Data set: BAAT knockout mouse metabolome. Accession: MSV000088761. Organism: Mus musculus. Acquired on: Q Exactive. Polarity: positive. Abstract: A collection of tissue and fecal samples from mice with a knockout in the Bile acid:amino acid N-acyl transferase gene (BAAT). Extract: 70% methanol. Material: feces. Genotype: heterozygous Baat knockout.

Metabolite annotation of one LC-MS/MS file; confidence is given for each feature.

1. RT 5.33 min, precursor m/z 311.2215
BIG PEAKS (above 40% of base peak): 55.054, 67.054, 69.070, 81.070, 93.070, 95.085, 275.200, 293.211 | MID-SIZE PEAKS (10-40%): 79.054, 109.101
The ion is C18H31O4+. Confidence 1.00.
Fragment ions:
- 293.211 C18H29O3+ (H2O lost)
- 275.200 C18H27O2+ (2 H2O lost)
- 109.101 C8H13+
- 95.085 C7H11+
- 93.070 C7H9+
- 81.070 C6H9+
- 79.054 C6H7+
- 69.070 C5H9+
- 67.054 C5H7+
- 55.054 C4H7+

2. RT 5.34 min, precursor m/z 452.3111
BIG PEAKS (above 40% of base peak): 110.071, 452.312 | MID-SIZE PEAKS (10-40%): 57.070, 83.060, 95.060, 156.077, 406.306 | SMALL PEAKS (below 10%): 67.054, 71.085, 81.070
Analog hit: His-CA | CC(CCC(=O)NC(Cc1c[nH]cn1)C(=O)O)C1CCC2C3C(O)CC4CC(O)CCC4(C)C3CC(O)C12C | [M+H-H2O]+ | delta -76.0313 | -C6H4. 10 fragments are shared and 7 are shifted. Ion formula C24H42N3O5+. The link is tentative.
Fragment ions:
- 452.312 C24H42N3O5+ precursor
- 156.077 C6H10N3O2+
- 110.071 C5H8N3+
- 95.060 C5H7N2+
- 83.060 C4H7N2+
- 81.070 C6H9+
- 71.085 C5H11+
- 67.054 C5H7+
- 57.070 C4H9+

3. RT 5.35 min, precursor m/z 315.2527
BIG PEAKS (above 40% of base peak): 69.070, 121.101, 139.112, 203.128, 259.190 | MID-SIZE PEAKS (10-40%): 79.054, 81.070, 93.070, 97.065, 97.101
C18H34O4, seen as [M+H]+. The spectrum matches Dibutyl sebacate, C(CCCCC(=O)OCCCC)CCCC(=O)OCCCC (MSI level 2). (Fatty Acyls).
Fragment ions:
- 259.190 C14H27O4+ (piece *OC(=O)CCCCCCCCC(=O)OCCCC)
- 203.128 C10H19O4+ (C8H16 lost)
- 139.112 C9H15O+ (C9H20O3 lost)
- 121.101 C9H13+ (C9H22O4 lost)
- 97.101 C7H13+
- 97.065 C6H9O+
- 93.070 C7H9+
- 81.070 C6H9+
- 79.054 C6H7+
- 69.070 C5H9+

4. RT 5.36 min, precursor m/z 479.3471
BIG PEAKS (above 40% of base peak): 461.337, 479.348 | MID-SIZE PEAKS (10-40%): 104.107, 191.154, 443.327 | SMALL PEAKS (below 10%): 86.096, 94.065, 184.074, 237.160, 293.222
The ion is C27H47N2O5+. Confidence 0.99.
Fragment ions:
- 479.348 C27H47N2O5+ precursor
- 461.337 C27H45N2O4+ (H2O lost)
- 443.327 C27H43N2O3+ (2 H2O lost)
- 293.222 C17H29N2O2+ (C10H18O3 lost)
- 237.160 C13H21N2O2+
- 191.154 C12H19N2+
- 104.107 C5H14NO+
- 86.096 C5H12N+

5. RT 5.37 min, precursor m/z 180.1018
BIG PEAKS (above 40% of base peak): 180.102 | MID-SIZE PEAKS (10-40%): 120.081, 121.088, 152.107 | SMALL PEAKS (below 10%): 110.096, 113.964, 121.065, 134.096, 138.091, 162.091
The ion is C10H14NO2+. Confidence 1.00.
Fragment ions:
- 180.102 C10H14NO2+ precursor
- 162.091 C10H12NO+ (H2O lost)
- 152.107 C9H14NO+ (CO lost)
- 138.091 C8H12NO+ (C2H2O lost)
- 134.096 C9H12N+ (CH2O2 lost)
- 121.088 C8H11N+•
- 121.065 C8H9O+ (C2H5NO lost)
- 120.081 C8H10N+ (C2H4O2 lost)
- 110.096 C7H12N+ (C3H2O2 lost)

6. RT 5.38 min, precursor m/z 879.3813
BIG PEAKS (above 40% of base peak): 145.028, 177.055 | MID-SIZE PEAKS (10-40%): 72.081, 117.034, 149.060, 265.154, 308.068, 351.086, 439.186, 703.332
Likely formula C48H54N4O12 ([M+H]+, ion C48H55N4O12+). Confidence 0.95.
Ranked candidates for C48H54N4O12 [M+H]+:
- COc1cc(C=CC(=O)NCCCCNC(=O)C=Cc2cc(OC)c3c(c2)C(C(=O)NCCCCNC(=O)C=Cc2ccc(O)c(OC)c2)C(c2ccc(O)c(OC)c2)O3)ccc1O (in silico) 14%
- something else 86%
Fragment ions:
- 703.332 C38H47N4O9+ (C10H8O3 lost)
- 439.186 C24H27N2O6+
- 351.086 C20H15O6+
- 265.154 C14H21N2O3+
- 177.055 C10H9O3+
- 149.060 C9H9O2+
- 145.028 C9H5O2+
- 117.034 C8H5O+
- 72.081 C4H10N+

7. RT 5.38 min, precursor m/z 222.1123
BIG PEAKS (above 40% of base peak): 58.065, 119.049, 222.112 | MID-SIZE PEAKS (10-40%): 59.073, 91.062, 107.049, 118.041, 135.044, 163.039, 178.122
The ion is C12H16NO3+. Confidence 1.00.
Fragment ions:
- 222.112 C12H16NO3+ precursor
- 178.122 C11H16NO+ (CO2 lost)
- 163.039 C9H7O3+ (C3H9N lost)
- 135.044 C8H7O2+ (C4H9NO lost)
- 119.049 C8H7O+ (C4H9NO2 lost)
- 118.041 C8H6O+•
- 107.049 C7H7O+ (C5H9NO2 lost)
- 58.065 C3H8N+ (C9H8O3 lost)

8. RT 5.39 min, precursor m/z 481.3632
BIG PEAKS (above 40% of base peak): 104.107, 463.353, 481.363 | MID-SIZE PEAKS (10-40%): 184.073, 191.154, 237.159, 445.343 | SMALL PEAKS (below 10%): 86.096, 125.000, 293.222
The ion is C27H49N2O5+. Likely class: Fatty Acyls. Confidence 0.98.
Fragment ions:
- 481.363 C27H49N2O5+ precursor
- 463.353 C27H47N2O4+ (H2O lost)
- 445.343 C27H45N2O3+ (2 H2O lost)
- 293.222 C17H29N2O2+ (C10H20O3 lost)
- 237.159 C13H21N2O2+
- 191.154 C12H19N2+
- 184.073 C9H12O4+•
- 104.107 C5H14NO+
- 86.096 C5H12N+

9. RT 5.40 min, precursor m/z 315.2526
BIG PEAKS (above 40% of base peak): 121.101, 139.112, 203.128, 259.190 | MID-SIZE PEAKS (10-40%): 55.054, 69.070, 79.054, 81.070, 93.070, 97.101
Neutral formula C18H34O4 ([M+H]+); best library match Dibutyl sebacate, SMILES C(=O)(CCCCCCCCC(=O)OCCCC)OCCCC.
Fragment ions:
- 259.190 C14H27O4+ (piece *OC(=O)CCCCCCCCC(=O)OCCCC)
- 203.128 C10H19O4+ (C8H16 lost)
- 139.112 C9H15O+ (C9H20O3 lost)
- 121.101 C9H13+ (C9H22O4 lost)
- 97.101 C7H13+
- 93.070 C7H9+
- 81.070 C6H9+
- 79.054 C6H7+
- 69.070 C5H9+
- 55.054 C4H7+

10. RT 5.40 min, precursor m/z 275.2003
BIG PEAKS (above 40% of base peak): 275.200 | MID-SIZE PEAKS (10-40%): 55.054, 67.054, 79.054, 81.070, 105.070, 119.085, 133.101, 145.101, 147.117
The ion is C18H27O2+. Likely class: Fatty Acyls. May be an in-source fragment. Confidence 1.00.
Fragment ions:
- 275.200 C18H27O2+ precursor
- 147.117 C11H15+ (C7H12O2 lost)
- 145.101 C11H13+ (C7H14O2 lost)
- 133.101 C10H13+ (C8H14O2 lost)
- 119.085 C9H11+ (C9H16O2 lost)
- 105.070 C8H9+ (C10H18O2 lost)
- 81.070 C6H9+ (C12H18O2 lost)
- 79.054 C6H7+ (C12H20O2 lost)
- 67.054 C5H7+
- 55.054 C4H7+

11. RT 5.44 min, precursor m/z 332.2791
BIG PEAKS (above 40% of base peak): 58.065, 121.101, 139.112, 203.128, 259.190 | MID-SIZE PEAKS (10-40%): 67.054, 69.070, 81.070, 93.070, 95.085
The ion is C18H38NO4+. Confidence 1.00.
Fragment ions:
- 259.190 C14H27O4+ (C4H11N lost)
- 203.128 C10H19O4+ (C8H19N lost)
- 139.112 C9H15O+ (C9H23NO3 lost)
- 121.101 C9H13+
- 95.085 C7H11+
- 93.070 C7H9+
- 81.070 C6H9+
- 69.070 C5H9+
- 67.054 C5H7+

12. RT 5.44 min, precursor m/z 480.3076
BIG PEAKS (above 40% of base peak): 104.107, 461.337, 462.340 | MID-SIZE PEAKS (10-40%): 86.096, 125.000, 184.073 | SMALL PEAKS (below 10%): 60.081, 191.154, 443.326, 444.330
[M+H]+ of LPC 15:1, C23H46NO7P (rule-based lipid annotation).
Fragment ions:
- 184.073 C5H15NO4P+
- 125.000 C2H6O4P+
- 104.107 C5H14NO+
- 86.096 C5H12N+
- 60.081 C3H10N+

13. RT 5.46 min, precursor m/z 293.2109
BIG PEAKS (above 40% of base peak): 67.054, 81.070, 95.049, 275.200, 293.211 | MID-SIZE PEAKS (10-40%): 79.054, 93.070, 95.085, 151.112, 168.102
The ion is C18H29O3+. Likely class: Fatty Acyls. Confidence 1.00.
Fragment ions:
- 293.211 C18H29O3+ precursor
- 275.200 C18H27O2+ (H2O lost)
- 151.112 C10H15O+ (C8H14O2 lost)
- 95.085 C7H11+ (C11H18O3 lost)
- 95.049 C6H7O+ (C12H22O2 lost)
- 93.070 C7H9+
- 81.070 C6H9+
- 79.054 C6H7+
- 67.054 C5H7+

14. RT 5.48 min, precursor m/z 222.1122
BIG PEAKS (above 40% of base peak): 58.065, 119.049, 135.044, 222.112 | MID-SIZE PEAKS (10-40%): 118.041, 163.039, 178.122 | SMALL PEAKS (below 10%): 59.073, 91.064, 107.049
The ion is C12H16NO3+. Confidence 1.00.
Fragment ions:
- 222.112 C12H16NO3+ precursor
- 178.122 C11H16NO+ (CO2 lost)
- 163.039 C9H7O3+ (C3H9N lost)
- 135.044 C8H7O2+ (C4H9NO lost)
- 119.049 C8H7O+ (C4H9NO2 lost)
- 118.041 C8H6O+•
- 107.049 C7H7O+ (C5H9NO2 lost)
- 58.065 C3H8N+ (C9H8O3 lost)

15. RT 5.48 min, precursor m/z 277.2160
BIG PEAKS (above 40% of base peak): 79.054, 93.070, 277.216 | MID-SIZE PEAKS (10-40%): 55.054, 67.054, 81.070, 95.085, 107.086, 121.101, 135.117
The ion is C18H29O2+. Confidence 1.00.
Fragment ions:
- 277.216 C18H29O2+ precursor
- 135.117 C10H15+ (C8H14O2 lost)
- 121.101 C9H13+ (C9H16O2 lost)
- 107.086 C8H11+ (C10H18O2 lost)
- 95.085 C7H11+ (C11H18O2 lost)
- 93.070 C7H9+ (C11H20O2 lost)
- 81.070 C6H9+ (C12H20O2 lost)
- 79.054 C6H7+ (C12H22O2 lost)
- 67.054 C5H7+
- 55.054 C4H7+

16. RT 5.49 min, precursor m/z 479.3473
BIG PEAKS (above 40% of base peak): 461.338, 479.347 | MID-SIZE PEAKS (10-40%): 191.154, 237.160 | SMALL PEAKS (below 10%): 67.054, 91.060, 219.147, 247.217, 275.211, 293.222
The ion is C27H47N2O5+. Confidence 0.99.
Fragment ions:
- 479.347 C27H47N2O5+ precursor
- 461.338 C27H45N2O4+ (H2O lost)
- 293.222 C17H29N2O2+ (C10H18O3 lost)
- 275.211 C17H27N2O+
- 247.217 C16H27N2+
- 237.160 C13H21N2O2+
- 191.154 C12H19N2+
- 67.054 C5H7+

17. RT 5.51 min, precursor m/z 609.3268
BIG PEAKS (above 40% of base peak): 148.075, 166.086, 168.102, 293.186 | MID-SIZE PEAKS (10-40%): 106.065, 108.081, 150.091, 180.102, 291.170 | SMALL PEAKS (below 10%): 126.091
The ion is C33H45N4O7+. Likely class: Tetrapyrroles and derivatives. Confidence 0.93.
Fragment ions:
- 293.186 C16H25N2O3+
- 291.170 C16H23N2O3+
- 180.102 C10H14NO2+
- 168.102 C9H14NO2+
- 166.086 C9H12NO2+
- 150.091 C9H12NO+
- 148.075 C9H10NO+
- 126.091 C7H12NO+
- 108.081 C7H10N+
- 106.065 C7H8N+

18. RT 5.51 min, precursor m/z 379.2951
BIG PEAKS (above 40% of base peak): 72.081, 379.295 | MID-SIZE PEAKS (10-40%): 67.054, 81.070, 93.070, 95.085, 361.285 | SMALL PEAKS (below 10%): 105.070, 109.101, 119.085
The ion is C22H39N2O3+. Confidence 0.99.
Fragment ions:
- 379.295 C22H39N2O3+ precursor
- 361.285 C22H37N2O2+ (H2O lost)
- 119.085 C9H11+
- 109.101 C8H13+
- 105.070 C8H9+
- 95.085 C7H11+
- 93.070 C7H9+
- 81.070 C6H9+
- 72.081 C4H10N+
- 67.054 C5H7+

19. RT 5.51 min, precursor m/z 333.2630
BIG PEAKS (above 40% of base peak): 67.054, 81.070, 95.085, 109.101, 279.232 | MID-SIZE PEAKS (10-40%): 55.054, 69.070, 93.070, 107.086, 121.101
Likely formula C18H36O5 ([M+H]+, ion C18H37O5+). Likely class: Fatty Acyls. Confidence 0.97.
Ranked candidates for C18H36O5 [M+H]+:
- CCCCCC(O)C(O)CC(O)CCCCCCCCC(=O)O (in silico) 5%
- 9,10,13-trihydroxystearic acid, CCCCCC(O)CCC(O)C(O)CCCCCCCC(=O)O 4%
- 9,12,13-trihydroxyoctadecanoic acid, CCCCCC(O)C(O)CCC(O)CCCCCCCC(=O)O (in silico) 3%
- something else 88%
Fragment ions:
- 279.232 C18H31O2+ (3 H2O lost)
- 121.101 C9H13+
- 109.101 C8H13+
- 107.086 C8H11+
- 95.085 C7H11+
- 93.070 C7H9+
- 81.070 C6H9+
- 69.070 C5H9+
- 67.054 C5H7+
- 55.054 C4H7+

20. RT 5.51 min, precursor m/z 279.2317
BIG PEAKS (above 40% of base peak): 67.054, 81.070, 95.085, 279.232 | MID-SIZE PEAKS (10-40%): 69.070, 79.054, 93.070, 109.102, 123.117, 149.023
The ion is C18H31O2+. Likely class: Fatty Acyls. Confidence 1.00.
Fragment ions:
- 279.232 C18H31O2+ precursor
- 123.117 C9H15+ (C9H16O2 lost)
- 109.102 C8H13+ (C10H18O2 lost)
- 95.085 C7H11+ (C11H20O2 lost)
- 93.070 C7H9+ (C11H22O2 lost)
- 81.070 C6H9+ (C12H22O2 lost)
- 79.054 C6H7+
- 69.070 C5H9+
- 67.054 C5H7+

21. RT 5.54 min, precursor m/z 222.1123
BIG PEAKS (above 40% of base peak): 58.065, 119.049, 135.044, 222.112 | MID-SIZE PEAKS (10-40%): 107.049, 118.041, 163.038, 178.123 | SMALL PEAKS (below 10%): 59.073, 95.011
The ion is C12H16NO3+. Confidence 1.00.
Fragment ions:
- 222.112 C12H16NO3+ precursor
- 178.123 C11H16NO+ (CO2 lost)
- 163.038 C9H7O3+ (C3H9N lost)
- 135.044 C8H7O2+ (C4H9NO lost)
- 119.049 C8H7O+ (C4H9NO2 lost)
- 118.041 C8H6O+•
- 107.049 C7H7O+ (C5H9NO2 lost)
- 58.065 C3H8N+ (C9H8O3 lost)

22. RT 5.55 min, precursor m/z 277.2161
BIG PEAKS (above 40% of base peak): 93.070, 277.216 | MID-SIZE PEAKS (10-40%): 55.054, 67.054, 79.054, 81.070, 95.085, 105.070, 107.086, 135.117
The ion is C18H29O2+. Confidence 1.00.
Fragment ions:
- 277.216 C18H29O2+ precursor
- 135.117 C10H15+ (C8H14O2 lost)
- 107.086 C8H11+ (C10H18O2 lost)
- 105.070 C8H9+ (C10H20O2 lost)
- 95.085 C7H11+ (C11H18O2 lost)
- 93.070 C7H9+ (C11H20O2 lost)
- 81.070 C6H9+ (C12H20O2 lost)
- 79.054 C6H7+ (C12H22O2 lost)
- 67.054 C5H7+
- 55.054 C4H7+

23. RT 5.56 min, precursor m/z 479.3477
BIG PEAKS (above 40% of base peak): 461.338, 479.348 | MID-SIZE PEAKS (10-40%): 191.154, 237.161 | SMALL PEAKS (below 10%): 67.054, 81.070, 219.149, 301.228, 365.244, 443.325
The ion is C27H47N2O5+. Confidence 0.99.
Fragment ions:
- 479.348 C27H47N2O5+ precursor
- 461.338 C27H45N2O4+ (H2O lost)
- 443.325 C27H43N2O3+ (2 H2O lost)
- 365.244 C20H33N2O4+ (C7H14O lost)
- 301.228 C19H29N2O+ (C8H18O4 lost)
- 219.149 C13H19N2O+
- 191.154 C12H19N2+
- 81.070 C6H9+
- 67.054 C5H7+

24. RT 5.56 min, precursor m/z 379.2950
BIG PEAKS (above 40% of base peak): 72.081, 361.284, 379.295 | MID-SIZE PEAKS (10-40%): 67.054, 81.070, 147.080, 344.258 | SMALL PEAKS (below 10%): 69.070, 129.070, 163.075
Likely formula C22H38N2O3 ([M+H]+, ion C22H39N2O3+). Confidence 0.74.
Fragment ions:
- 379.295 C22H39N2O3+ precursor
- 361.284 C22H37N2O2+ (H2O lost)
- 344.258 C22H34NO2+ (H2O + NH3 lost)
- 163.075 C10H11O2+
- 147.080 C10H11O+
- 129.070 C10H9+
- 81.070 C6H9+
- 72.081 C4H10N+
- 69.070 C5H9+
- 67.054 C5H7+

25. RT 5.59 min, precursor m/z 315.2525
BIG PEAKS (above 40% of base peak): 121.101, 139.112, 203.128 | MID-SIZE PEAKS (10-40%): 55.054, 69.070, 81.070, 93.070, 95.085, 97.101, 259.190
C18H34O4, seen as [M+H]+; assigned to Dibutyl sebacate, CCCCOC(=O)CCCCCCCCC(=O)OCCCC. Likely class: Fatty Acyls. Confidence 0.90.
Ranked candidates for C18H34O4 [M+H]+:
- Dibutyl sebacate, CCCCOC(=O)CCCCCCCCC(=O)OCCCC 90%
- something else 10%
Fragment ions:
- 259.190 C14H27O4+ (piece *OC(=O)CCCCCCCCC(=O)OCCCC)
- 203.128 C10H19O4+ (C8H16 lost)
- 139.112 C9H15O+ (C9H20O3 lost)
- 121.101 C9H13+ (C9H22O4 lost)
- 97.101 C7H13+
- 95.085 C7H11+
- 93.070 C7H9+
- 81.070 C6H9+
- 69.070 C5H9+
- 55.054 C4H7+

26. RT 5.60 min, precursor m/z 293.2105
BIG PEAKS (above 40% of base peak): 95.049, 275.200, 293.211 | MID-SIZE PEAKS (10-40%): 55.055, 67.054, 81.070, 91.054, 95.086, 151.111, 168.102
The ion is C18H29O3+. Likely class: Fatty Acyls. Confidence 1.00.
Fragment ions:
- 293.211 C18H29O3+ precursor
- 275.200 C18H27O2+ (H2O lost)
- 151.111 C10H15O+ (C8H14O2 lost)
- 95.086 C7H11+ (C11H18O3 lost)
- 95.049 C6H7O+ (C12H22O2 lost)
- 91.054 C7H7+
- 81.070 C6H9+
- 67.054 C5H7+
- 55.055 C4H7+

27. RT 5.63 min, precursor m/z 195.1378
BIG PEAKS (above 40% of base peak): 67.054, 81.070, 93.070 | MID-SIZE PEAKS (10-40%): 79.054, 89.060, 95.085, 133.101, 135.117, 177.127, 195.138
The ion is C12H19O2+. Confidence 1.00.
Fragment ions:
- 195.138 C12H19O2+ precursor
- 177.127 C12H17O+ (H2O lost)
- 135.117 C10H15+ (C2H4O2 lost)
- 133.101 C10H13+ (C2H6O2 lost)
- 95.085 C7H11+ (C5H8O2 lost)
- 93.070 C7H9+ (C5H10O2 lost)
- 81.070 C6H9+ (C6H10O2 lost)
- 79.054 C6H7+ (C6H12O2 lost)
- 67.054 C5H7+ (C7H12O2 lost)

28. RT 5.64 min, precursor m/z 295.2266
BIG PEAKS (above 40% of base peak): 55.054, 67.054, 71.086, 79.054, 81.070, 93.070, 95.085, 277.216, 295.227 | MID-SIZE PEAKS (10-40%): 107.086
The ion is C18H31O3+. Confidence 1.00.
Fragment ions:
- 295.227 C18H31O3+ precursor
- 277.216 C18H29O2+ (H2O lost)
- 107.086 C8H11+ (C10H20O3 lost)
- 95.085 C7H11+
- 93.070 C7H9+
- 81.070 C6H9+
- 79.054 C6H7+
- 71.086 C5H11+
- 67.054 C5H7+
- 55.054 C4H7+

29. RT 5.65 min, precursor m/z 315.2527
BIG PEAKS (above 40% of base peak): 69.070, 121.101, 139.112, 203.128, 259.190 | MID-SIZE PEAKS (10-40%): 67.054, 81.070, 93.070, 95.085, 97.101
C18H34O4, seen as [M+H]+; assigned to Dibutyl sebacate, CCCCOC(=O)CCCCCCCCC(=O)OCCCC. Likely class: Fatty Acyls. Confidence 0.90.
Ranked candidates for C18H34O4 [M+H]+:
- Dibutyl sebacate, CCCCOC(=O)CCCCCCCCC(=O)OCCCC 90%
- something else 10%
Fragment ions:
- 259.190 C14H27O4+ (piece *OC(=O)CCCCCCCCC(=O)OCCCC)
- 203.128 C10H19O4+ (C8H16 lost)
- 139.112 C9H15O+ (C9H20O3 lost)
- 121.101 C9H13+ (C9H22O4 lost)
- 97.101 C7H13+
- 95.085 C7H11+
- 93.070 C7H9+
- 81.070 C6H9+
- 69.070 C5H9+
- 67.054 C5H7+

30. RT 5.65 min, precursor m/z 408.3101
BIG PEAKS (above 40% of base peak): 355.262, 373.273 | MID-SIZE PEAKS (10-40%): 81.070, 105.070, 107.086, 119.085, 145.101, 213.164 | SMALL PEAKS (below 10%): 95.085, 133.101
The ion is C24H42NO4+. Likely class: Steroids and steroid derivatives. Confidence 1.00.
Fragment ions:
- 373.273 C24H37O3+ (H2O + NH3 lost)
- 355.262 C24H35O2+ (2 H2O + NH3 lost)
- 213.164 C16H21+ (C8H21NO4 lost)
- 145.101 C11H13+
- 133.101 C10H13+
- 119.085 C9H11+
- 107.086 C8H11+
- 105.070 C8H9+
- 95.085 C7H11+
- 81.070 C6H9+
